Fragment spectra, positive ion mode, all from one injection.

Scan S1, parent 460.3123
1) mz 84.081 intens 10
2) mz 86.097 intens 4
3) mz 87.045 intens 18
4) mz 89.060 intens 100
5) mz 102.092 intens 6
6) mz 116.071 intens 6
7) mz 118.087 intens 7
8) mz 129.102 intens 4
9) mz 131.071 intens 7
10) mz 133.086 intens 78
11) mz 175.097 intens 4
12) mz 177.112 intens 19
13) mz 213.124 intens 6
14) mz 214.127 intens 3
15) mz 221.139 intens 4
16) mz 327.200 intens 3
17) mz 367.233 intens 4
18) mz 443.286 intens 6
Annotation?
Likely formula C20H42O10 ([M+NH4]+, ion C20H46NO10+). Elutes at 4.2 min.
Peak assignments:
- 443.286 C20H43O10+ (loss of NH3)
- 221.139 C10H21O5+
- 177.112 C8H17O4+
- 175.097 C8H15O4+
- 133.086 C6H13O3+
- 131.071 C6H11O3+
- 89.060 C4H9O2+
- 87.045 C4H7O2+
Possible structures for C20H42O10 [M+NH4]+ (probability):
- OCCOCCOCCOCCOCCCCOCCOCCOCCOCCO (48%)
- PEG-10EO, CCOCCOCCOCCOCCOCCOCCOCCOCCOCCO (8%)
- something else (44%)

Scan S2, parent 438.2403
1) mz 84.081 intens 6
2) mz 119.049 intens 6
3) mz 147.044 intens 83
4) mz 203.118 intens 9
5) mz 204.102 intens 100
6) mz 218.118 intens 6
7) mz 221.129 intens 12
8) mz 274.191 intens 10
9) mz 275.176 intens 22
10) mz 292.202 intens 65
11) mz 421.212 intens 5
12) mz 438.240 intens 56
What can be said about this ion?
[M+H]+ of C25H31N3O4. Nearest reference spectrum Dicoumaroyl Spermidine, O=C(C=Cc1ccc(O)cc1)NCCCCNCCCNC(=O)C=Cc1ccc(O)cc1; the fit is partial, so an isomer is as likely. Elutes at 4.2 min.
Peak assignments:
- 438.240 precursor
- 421.212 C25H29N2O4+ (loss of NH3)
- 292.202 C16H26N3O2+
- 275.176 C16H23N2O2+
- 274.191 C16H24N3O+
- 221.129 C12H17N2O2+
- 204.102 C12H14NO2+
- 203.118 C12H15N2O+
- 147.044 C9H7O2+
- 119.049 C8H7O+

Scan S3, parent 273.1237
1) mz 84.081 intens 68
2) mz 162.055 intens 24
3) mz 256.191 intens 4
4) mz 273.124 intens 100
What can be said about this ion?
Ion formula probably C15H17N2O3+. Elutes at 4.2 min.
Peak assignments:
- 273.124 precursor
- 162.055 C9H8NO2+
- 84.081 C5H10N+
Possible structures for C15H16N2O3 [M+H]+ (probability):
- N-(2-oxochromen-6-yl)piperidine-2-carboxamide, O=C(Nc1ccc2oc(=O)ccc2c1)C1CCCCN1 (7%)
- 1-oxo-2-[(3S)-2-oxoazepan-3-yl]-3H-isoindole-4-carbaldehyde, O=Cc1cccc2c1CN(C1CCCCNC1=O)C2=O (4%)
- 4-methyl-2-[(3S)-2-oxoazepan-3-yl]isoindole-1,3-dione, Cc1cccc2c1C(=O)N(C1CCCCNC1=O)C2=O (3%)
- something else (86%)

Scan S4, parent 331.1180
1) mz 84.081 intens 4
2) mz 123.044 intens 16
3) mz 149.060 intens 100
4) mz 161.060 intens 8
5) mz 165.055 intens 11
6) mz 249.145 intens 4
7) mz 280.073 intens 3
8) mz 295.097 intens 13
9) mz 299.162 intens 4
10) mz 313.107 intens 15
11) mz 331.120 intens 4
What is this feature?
Likely formula C18H18O6 ([M+H]+, ion C18H19O6+). Likely class: Furanoid lignans. Elutes at 4.3 min.
Peak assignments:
- 331.120 precursor
- 313.107 C18H17O5+ (loss of H2O)
- 295.097 C18H15O4+ (loss of 2 H2O)
- 165.055 C9H9O3+
- 161.060 C10H9O2+
- 149.060 C9H9O2+
- 123.044 C7H7O2+
Possible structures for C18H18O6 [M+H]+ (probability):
- 3,4-bis[(3,4-dihydroxyphenyl)methyl]oxolan-2-one, O=C1OCC(Cc2ccc(O)c(O)c2)C1Cc1ccc(O)c(O)c1 (13%)
- O=C1OCC(Cc2cc(O)cc(O)c2)C1Cc1cc(O)cc(O)c1 (in silico) (6%)
- something else (81%)

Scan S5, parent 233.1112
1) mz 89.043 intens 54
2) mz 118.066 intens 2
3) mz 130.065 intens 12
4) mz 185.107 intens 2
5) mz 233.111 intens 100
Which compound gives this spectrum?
Ion formula probably C13H17N2S+. Elutes at 4.3 min.
Peak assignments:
- 233.111 precursor
- 185.107 C12H13N2+ (loss of CH4S)
- 130.065 C9H8N+
- 118.066 C8H8N+
- 89.043 C4H9S+
Possible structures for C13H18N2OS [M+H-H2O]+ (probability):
- 3-(4-aminophenyl)-N-(3-methylsulfanylpropyl)prop-2-enamide, CSCCCNC(=O)C=Cc1ccc(N)cc1 (15%)
- CSCCCNC(=O)C1Cc2ccccc2N1 (8%)
- something else (77%)

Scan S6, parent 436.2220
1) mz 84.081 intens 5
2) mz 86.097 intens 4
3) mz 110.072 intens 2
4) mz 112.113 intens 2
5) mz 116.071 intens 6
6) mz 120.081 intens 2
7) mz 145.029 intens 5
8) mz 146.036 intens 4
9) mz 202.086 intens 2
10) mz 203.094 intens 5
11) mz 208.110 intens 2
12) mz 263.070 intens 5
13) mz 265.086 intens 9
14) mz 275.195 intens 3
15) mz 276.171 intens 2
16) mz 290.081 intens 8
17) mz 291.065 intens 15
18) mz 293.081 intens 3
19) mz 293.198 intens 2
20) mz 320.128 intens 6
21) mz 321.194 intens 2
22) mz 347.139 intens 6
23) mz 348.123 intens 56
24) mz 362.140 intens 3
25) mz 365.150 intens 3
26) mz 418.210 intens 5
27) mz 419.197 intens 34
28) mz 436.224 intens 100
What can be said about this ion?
Likely formula C25H29N3O4 ([M+H]+, ion C25H30N3O4+). Elutes at 4.3 min.
Peak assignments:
- 436.224 precursor
- 419.197 C25H27N2O4+ (loss of NH3)
- 365.150 C21H21N2O4+ (loss of C4H9N)
- 362.140 C22H20NO4+ (loss of C3H10N2)
- 348.123 C21H18NO4+ (loss of C4H12N2)
- 347.139 C21H19N2O3+ (loss of C4H11NO)
- 320.128 C20H18NO3+
- 293.081 C18H13O4+
- 291.065 C18H11O4+
- 290.081 C18H12NO3+
- 265.086 C17H13O3+
- 263.070 C17H11O3+
- 145.029 C9H5O2+
- 116.071 C5H10NO2+
- 110.072 C5H8N3+
- 86.097 C5H12N+
- 84.081 C5H10N+
Possible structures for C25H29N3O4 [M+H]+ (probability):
- Cadabicine, O=C1C=Cc2ccc(O)c(c2)Oc2ccc(cc2)C=CC(=O)NCCCNCCCCN1 (28%)
- O=C1C=Cc2ccc(cc2)Oc2cc(ccc2O)C=CC(=O)NCCCNCCCCN1 (in silico) (8%)
- something else (64%)

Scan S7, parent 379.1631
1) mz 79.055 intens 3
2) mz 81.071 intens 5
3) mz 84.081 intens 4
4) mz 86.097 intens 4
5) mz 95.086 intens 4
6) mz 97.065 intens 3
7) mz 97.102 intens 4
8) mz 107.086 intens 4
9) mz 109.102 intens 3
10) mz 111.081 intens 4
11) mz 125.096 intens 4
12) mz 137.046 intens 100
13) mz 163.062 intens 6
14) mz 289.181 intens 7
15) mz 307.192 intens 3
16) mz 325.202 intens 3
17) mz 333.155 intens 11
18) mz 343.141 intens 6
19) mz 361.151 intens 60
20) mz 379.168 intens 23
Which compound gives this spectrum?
Likely formula C17H22N4O6 ([M+H]+, ion C17H23N4O6+). Elutes at 4.3 min.
Peak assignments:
- 361.151 C17H21N4O5+ (loss of H2O)
- 343.141 C17H19N4O4+ (loss of 2 H2O)
- 333.155 C16H21N4O4+ (loss of CH2O2)
- 163.062 C7H7N4O+
- 137.046 C5H5N4O+
- 97.102 C7H13+
- 81.071 C6H9+

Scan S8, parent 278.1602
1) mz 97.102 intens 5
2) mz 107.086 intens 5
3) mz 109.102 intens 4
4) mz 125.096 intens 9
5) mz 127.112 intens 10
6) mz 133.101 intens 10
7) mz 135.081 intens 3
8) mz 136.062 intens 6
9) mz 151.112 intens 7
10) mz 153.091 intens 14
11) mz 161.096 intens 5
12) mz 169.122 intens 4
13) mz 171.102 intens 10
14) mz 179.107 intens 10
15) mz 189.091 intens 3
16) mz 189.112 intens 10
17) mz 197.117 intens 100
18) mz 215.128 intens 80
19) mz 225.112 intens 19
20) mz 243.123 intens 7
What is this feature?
Likely formula C12H20O6 ([M+NH4]+, ion C12H24NO6+). Elutes at 4.3 min.
Peak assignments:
- 243.123 C12H19O5+ (loss of H2O + NH3)
- 225.112 C12H17O4+ (loss of 2 H2O + NH3)
- 215.128 C11H19O4+ (loss of CH5NO2)
- 197.117 C11H17O3+ (loss of CH7NO3)
- 189.112 C9H17O4+ (loss of C3H7NO2)
- 179.107 C11H15O2+ (loss of CH9NO4)
- 171.102 C9H15O3+
- 169.122 C10H17O2+
- 161.096 C11H13O+
- 153.091 C9H13O2+
- 151.112 C10H15O+
- 133.101 C10H13+
- 127.112 C8H15O+
- 125.096 C8H13O+
- 107.086 C8H11+
- 97.102 C7H13+
Possible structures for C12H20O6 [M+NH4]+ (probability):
- O=C(O)CCCCCCCC(=O)CC(O)C(=O)O (in silico) (14%)
- 8-[(2S,4S)-2,4-dihydroxy-3-oxooxolan-2-yl]octanoic acid, O=C(O)CCCCCCCC1(O)OCC(O)C1=O (9%)
- something else (77%)

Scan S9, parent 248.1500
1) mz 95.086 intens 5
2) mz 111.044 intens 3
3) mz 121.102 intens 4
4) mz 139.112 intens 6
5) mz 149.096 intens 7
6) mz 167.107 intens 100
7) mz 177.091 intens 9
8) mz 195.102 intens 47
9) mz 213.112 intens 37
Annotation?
Level 3: related to the [M+NH4]+ ion of 4-Oxododecanedioic acid, O=C(O)CCCCCCCC(=O)CCC(=O)O, with -CH2 (-14.0157 Da). So [M+NH4]+ of C11H18O5. The formula is firmer than the structure. Elutes at 4.3 min.
Peak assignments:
- 213.112 C11H17O4+ (loss of H2O + NH3)
- 195.102 C11H15O3+ (loss of 2 H2O + NH3)
- 177.091 C11H13O2+ (loss of H9NO3)
- 167.107 C10H15O2+ (loss of CH7NO3)
- 149.096 C10H13O+ (loss of CH9NO4)
- 139.112 C9H15O+
- 121.102 C9H13+
- 111.044 C6H7O2+
- 95.086 C7H11+

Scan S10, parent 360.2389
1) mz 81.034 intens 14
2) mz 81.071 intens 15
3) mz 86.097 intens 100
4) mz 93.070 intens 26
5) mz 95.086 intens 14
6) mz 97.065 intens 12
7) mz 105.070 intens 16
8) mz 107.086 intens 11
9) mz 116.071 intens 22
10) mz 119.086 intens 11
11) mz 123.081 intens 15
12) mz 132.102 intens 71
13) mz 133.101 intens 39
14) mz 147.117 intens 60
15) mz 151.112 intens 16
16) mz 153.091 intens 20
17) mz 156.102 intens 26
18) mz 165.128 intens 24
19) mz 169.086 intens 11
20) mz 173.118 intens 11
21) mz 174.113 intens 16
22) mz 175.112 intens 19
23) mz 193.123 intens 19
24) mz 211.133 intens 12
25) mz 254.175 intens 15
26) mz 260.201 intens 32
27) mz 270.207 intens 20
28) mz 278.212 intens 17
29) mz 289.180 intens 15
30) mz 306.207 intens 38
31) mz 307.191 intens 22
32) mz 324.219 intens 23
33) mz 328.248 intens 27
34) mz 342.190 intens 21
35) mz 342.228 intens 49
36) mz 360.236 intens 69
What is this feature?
No confident match or formula. Elutes at 4.4 min.

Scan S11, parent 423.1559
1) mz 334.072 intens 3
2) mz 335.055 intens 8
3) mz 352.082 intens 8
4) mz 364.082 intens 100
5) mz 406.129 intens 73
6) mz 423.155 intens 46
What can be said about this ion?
Level 4: C23H23N2O6+. Elutes at 4.4 min.
Peak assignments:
- 423.155 precursor
- 406.129 C23H20NO6+ (loss of NH3)
- 364.082 C20H14NO6+ (loss of C3H9N)
- 352.082 C19H14NO6+ (loss of C4H9N)
- 335.055 C19H11O6+ (loss of C4H12N2)

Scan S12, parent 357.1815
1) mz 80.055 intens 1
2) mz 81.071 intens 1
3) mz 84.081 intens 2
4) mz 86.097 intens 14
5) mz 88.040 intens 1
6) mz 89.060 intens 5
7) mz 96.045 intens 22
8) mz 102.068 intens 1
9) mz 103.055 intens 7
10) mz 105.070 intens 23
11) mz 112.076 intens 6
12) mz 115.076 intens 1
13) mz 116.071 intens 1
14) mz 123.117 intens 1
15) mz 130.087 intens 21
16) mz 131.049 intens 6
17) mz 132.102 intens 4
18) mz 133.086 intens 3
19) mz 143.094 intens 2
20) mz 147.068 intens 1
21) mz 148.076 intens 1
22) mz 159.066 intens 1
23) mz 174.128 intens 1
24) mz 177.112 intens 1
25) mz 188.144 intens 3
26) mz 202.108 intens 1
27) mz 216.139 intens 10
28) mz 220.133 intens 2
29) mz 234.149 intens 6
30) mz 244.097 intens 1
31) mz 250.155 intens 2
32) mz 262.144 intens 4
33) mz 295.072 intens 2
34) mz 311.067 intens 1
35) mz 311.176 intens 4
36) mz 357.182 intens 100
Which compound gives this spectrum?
C20H25N2O4+ fits the precursor and fragments; [M+H]+ of C20H24N2O4. Structure not assigned. Elutes at 4.4 min.
Peak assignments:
- 357.182 precursor
- 311.176 C19H23N2O2+ (loss of CH2O2)
- 262.144 C15H20NO3+ (loss of C5H5NO)
- 244.097 C14H14NO3+
- 234.149 C14H20NO2+
- 220.133 C13H18NO2+
- 216.139 C14H18NO+
- 202.108 C9H16NO4+
- 188.144 C13H18N+
- 174.128 C12H16N+
- 159.066 C7H11O4+
- 132.102 C6H14NO2+
- 131.049 C9H7O+
- 130.087 C6H12NO2+
- 123.117 C9H15+
- 116.071 C5H10NO2+
- 115.076 C6H11O2+
- 112.076 C6H10NO+
- 105.070 C8H9+
- 103.055 C8H7+
- 96.045 C5H6NO+
- 88.040 C3H6NO2+
- 86.097 C5H12N+
- 84.081 C5H10N+
- 81.071 C6H9+

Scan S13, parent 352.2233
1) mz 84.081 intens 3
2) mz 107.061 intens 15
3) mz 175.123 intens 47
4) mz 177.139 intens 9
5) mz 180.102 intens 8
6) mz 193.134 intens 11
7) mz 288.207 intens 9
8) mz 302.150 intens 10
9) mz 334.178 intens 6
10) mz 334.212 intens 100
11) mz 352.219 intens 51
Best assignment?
Unknown. Elutes at 4.4 min.

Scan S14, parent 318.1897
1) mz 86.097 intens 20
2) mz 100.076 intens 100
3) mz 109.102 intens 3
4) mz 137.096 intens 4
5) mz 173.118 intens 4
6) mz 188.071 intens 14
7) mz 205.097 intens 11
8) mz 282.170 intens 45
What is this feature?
Level 4: C15H27NO6 | [M+H]+. Elutes at 4.4 min.
Peak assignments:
- 282.170 C15H24NO4+ (loss of 2 H2O)
- 173.118 C9H17O3+
- 100.076 C5H10NO+
- 86.097 C5H12N+

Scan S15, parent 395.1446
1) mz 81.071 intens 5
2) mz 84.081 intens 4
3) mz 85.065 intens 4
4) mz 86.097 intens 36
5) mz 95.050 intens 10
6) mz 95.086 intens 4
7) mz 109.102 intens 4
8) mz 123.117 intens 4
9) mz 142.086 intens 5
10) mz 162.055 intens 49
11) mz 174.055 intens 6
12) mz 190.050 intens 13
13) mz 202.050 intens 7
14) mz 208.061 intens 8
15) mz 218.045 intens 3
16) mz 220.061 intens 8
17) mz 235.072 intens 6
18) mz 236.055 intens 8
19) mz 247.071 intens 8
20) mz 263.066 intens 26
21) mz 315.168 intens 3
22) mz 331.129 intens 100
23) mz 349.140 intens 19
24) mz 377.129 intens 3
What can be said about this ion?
C18H23N2O8+ fits the precursor and fragments; [M+H]+ of C18H22N2O8. Structure not assigned. Elutes at 4.5 min.
Peak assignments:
- 349.140 C17H21N2O6+ (loss of CH2O2)
- 331.129 C17H19N2O5+ (loss of CH2O2 + H2O)
- 263.066 C12H11N2O5+
- 247.071 C12H11N2O4+
- 236.055 C11H10NO5+
- 235.072 C11H11N2O4+
- 220.061 C11H10NO4+
- 208.061 C10H10NO4+
- 202.050 C11H8NO3+
- 190.050 C10H8NO3+
- 174.055 C10H8NO2+
- 162.055 C9H8NO2+
- 142.086 C7H12NO2+
- 109.102 C8H13+
- 95.086 C7H11+
- 95.050 C6H7O+
- 86.097 C5H12N+
- 85.065 C5H9O+
- 81.071 C6H9+

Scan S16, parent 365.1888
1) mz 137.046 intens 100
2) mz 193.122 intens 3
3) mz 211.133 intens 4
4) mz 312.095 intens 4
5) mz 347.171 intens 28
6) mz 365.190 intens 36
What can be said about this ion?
Unknown. Elutes at 4.5 min.

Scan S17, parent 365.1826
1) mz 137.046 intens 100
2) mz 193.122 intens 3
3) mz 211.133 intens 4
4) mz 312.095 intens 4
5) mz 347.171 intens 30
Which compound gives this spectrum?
Likely formula C17H24N4O5 ([M+H]+, ion C17H25N4O5+). Likely class: Purine nucleosides. Elutes at 4.5 min.
Peak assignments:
- 347.171 C17H23N4O4+ (loss of H2O)
- 137.046 C5H5N4O+

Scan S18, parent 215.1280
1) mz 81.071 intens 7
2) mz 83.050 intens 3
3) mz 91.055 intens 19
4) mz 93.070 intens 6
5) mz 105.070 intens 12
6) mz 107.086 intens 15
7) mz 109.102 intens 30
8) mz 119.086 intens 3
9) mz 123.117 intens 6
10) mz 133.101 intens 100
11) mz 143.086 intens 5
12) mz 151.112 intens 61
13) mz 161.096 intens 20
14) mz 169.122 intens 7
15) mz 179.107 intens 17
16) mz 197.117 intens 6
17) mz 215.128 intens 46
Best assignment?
C11H18O4, [M+H]+: 2-Undecenedioic acid or an isomer (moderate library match). O=C(O)C=CCCCCCCCC(=O)O In shorthand, FA 11:2;O2. (Lipids and lipid-like molecules / Fatty Acyls). Elutes at 4.5 min.
Peak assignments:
- 215.128 precursor
- 151.112 C10H15O+ (loss of CH2O2 + H2O)
- 133.101 C10H13+ (loss of CH6O4)
- 123.117 C9H15+ (loss of C2H4O4)
- 109.102 C8H13+
- 107.086 C8H11+
- 105.070 C8H9+
- 93.070 C7H9+
- 91.055 C7H7+
- 83.050 C5H7O+
- 81.071 C6H9+

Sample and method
Organism or sample type: Mus musculus
Acquired on: Q Exactive
Preparation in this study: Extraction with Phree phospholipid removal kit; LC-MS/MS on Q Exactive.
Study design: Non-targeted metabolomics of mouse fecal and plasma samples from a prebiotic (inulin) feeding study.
Treatment: inulin prebiotic
Extract: Phree phospholipid removal kit
Material: feces
Data set: Plasma and Fecal Samples
Tags: metabolomics, plasma
Repository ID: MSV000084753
